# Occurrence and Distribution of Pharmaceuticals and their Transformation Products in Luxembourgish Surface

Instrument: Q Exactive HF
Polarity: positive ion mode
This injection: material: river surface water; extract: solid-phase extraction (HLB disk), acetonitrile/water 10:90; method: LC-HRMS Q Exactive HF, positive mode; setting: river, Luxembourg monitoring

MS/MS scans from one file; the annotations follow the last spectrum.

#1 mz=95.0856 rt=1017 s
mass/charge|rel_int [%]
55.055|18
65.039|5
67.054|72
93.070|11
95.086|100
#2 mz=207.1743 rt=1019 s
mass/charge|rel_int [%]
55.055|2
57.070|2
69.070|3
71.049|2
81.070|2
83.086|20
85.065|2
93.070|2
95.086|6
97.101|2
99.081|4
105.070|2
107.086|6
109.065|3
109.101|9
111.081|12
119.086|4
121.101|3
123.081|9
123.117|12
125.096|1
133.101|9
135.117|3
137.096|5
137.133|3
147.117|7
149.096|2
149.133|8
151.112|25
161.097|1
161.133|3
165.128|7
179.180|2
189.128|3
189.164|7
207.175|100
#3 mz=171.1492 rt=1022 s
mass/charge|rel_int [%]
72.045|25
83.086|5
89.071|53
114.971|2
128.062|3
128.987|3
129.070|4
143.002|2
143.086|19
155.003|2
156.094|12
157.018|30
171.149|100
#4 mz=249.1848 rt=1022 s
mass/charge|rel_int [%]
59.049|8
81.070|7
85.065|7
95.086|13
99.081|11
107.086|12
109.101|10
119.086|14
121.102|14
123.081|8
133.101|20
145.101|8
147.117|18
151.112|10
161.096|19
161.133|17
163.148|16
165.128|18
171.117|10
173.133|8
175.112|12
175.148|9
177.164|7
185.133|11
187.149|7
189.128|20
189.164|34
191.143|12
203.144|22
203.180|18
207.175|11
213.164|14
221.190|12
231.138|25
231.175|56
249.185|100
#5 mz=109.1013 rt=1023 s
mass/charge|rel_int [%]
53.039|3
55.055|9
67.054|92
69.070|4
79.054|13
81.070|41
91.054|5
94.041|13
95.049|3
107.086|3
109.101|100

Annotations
1 (95.0856): The ion is C7H11+.
Annotated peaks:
- 95.086 precursor
- 67.054 C5H7+ loss of C2H4
- 65.039 C5H5+ loss of C2H6
- 55.055 C4H7+ loss of C3H4
2 (207.1743): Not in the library, but it fragments like alpha-Cyperone (C=C(C)C1C=C2C(C)C(=O)CCC2(C)CC1) offset by -12.0000 = -C. So [M+H]+ of C14H22O. The scaffold is a hypothesis.
Annotated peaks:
- 207.175 precursor
- 189.164 C14H21+ loss of H2O
- 179.180 C13H23+ loss of CO
- 165.128 C11H17O+ loss of C3H6
- 161.133 C12H17+ loss of C2H6O
- 151.112 C10H15O+ loss of C4H8
- 149.133 C11H17+ loss of C3H6O
- 149.096 C10H13O+ loss of C4H10
- 147.117 C11H15+ loss of C3H8O
- 137.133 C10H17+ loss of C4H6O
- 137.096 C9H13O+ loss of C5H10
- 135.117 C10H15+ loss of C4H8O
- 133.101 C10H13+ loss of C4H10O
- 125.096 C8H13O+ loss of C6H10
- 123.117 C9H15+ loss of C5H8O
- 123.081 C8H11O+ loss of C6H12
- 121.101 C9H13+ loss of C5H10O
- 119.086 C9H11+ loss of C5H12O
- 111.081 C7H11O+ loss of C7H12
- 109.101 C8H13+ loss of C6H10O
- 109.065 C7H9O+ loss of C7H14
- 107.086 C8H11+ loss of C6H12O
- 105.070 C8H9+ loss of C6H14O
- 99.081 C6H11O+ loss of C8H12
- 97.101 C7H13+ loss of C7H10O
- 95.086 C7H11+ loss of C7H12O
- 93.070 C7H9+ loss of C7H14O
- 85.065 C5H9O+ loss of C9H14
- 83.086 C6H11+ loss of C8H12O
- 81.070 C6H9+ loss of C8H14O
- 69.070 C5H9+ loss of C9H14O
- 55.055 C4H7+ loss of C10H16O
3 (171.1492): C9H19N2O+; most likely C9H18N2O as [M+H]+. No structure assigned.
Possible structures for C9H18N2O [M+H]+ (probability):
- 3-Cyclohexyl-1,1-dimethylurea, CN(C)C(=O)NC1CCCCC1 0.31
- something else 0.69
Annotated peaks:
- 171.149 precursor
- 89.071 C3H9N2O+ loss of C6H10
- 83.086 C6H11+ loss of C3H8N2O
- 72.045 C3H6NO+ loss of C6H13N
4 (249.1848): The ion is C16H25O2+.
Annotated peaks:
- 249.185 precursor
- 231.175 C16H23O+ loss of H2O
- 221.190 C15H25O+ loss of CO
- 213.164 C16H21+ loss of 2 H2O
- 207.175 C14H23O+ loss of C2H2O
- 203.180 C15H23+ loss of CH2O2
- 203.144 C14H19O+ loss of C2H6O
- 191.143 C13H19O+ loss of C3H6O
- 189.164 C14H21+ loss of C2H4O2
- 189.128 C13H17O+ loss of C3H8O
- 187.149 C14H19+ loss of C2H6O2
- 185.133 C14H17+ loss of C2H8O2
- 177.164 C13H21+ loss of C3H4O2
- 175.148 C13H19+ loss of C3H6O2
- 175.112 C12H15O+ loss of C4H10O
- 173.133 C13H17+ loss of C3H8O2
- 171.117 C13H15+ loss of C3H10O2
- 165.128 C11H17O+ loss of C5H8O
- 163.148 C12H19+ loss of C4H6O2
- 161.133 C12H17+ loss of C4H8O2
- 161.096 C11H13O+ loss of C5H12O
- 151.112 C10H15O+ loss of C6H10O
- 147.117 C11H15+ loss of C5H10O2
- 145.101 C11H13+ loss of C5H12O2
- 133.101 C10H13+ loss of C6H12O2
- 123.081 C8H11O+ loss of C8H14O
- 121.102 C9H13+ loss of C7H12O2
- 119.086 C9H11+ loss of C7H14O2
- 109.101 C8H13+ loss of C8H12O2
- 107.086 C8H11+ loss of C8H14O2
- 99.081 C6H11O+ loss of C10H14O
- 95.086 C7H11+ loss of C9H14O2
- 85.065 C5H9O+ loss of C11H16O
- 81.070 C6H9+ loss of C10H16O2
- 59.049 C3H7O+ loss of C13H18O
5 (109.1013): The ion is C8H13+.
Annotated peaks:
- 109.101 precursor
- 81.070 C6H9+ loss of C2H4
- 79.054 C6H7+ loss of C2H6
- 69.070 C5H9+ loss of C3H4
- 67.054 C5H7+ loss of C3H6
- 55.055 C4H7+ loss of C4H6
